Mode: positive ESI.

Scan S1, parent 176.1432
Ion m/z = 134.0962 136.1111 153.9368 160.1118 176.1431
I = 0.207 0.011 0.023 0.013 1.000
ann = [C9H12N+ (C3H6 lost)] [C9H14N+ (C3H4 lost)] - [C11H14N+ (CH4 lost)] [C12H18N+ (precursor)]
Interpretation: Ion formula C12H18N+; adduct and structure open. (p = 0.98). tR 8.3 min.

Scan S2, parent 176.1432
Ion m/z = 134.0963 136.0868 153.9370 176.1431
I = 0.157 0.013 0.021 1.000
ann = [C9H12N+ (C3H6 lost)] - - [C12H18N+ (precursor)]
Interpretation: Ion formula C12H18N+; adduct and structure open. (p = 0.99). tR 8.1 min.

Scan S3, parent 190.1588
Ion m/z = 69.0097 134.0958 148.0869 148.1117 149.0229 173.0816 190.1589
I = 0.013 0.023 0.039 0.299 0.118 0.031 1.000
ann = - [C9H12N+ (C4H8 lost)] - [C10H14N+ (C3H6 lost)] - - [C13H20N+ (precursor)]
Interpretation: Ion formula C13H20N+; adduct and structure open. (p = 1.00). tR 8.1 min.

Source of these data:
Species: Rattus
Acquired on: Q Exactive
Preparation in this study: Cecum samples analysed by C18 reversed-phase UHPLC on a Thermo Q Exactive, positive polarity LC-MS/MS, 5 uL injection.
Material: cecum
Method: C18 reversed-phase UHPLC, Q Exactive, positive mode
Project: SEED - Rat Cecum
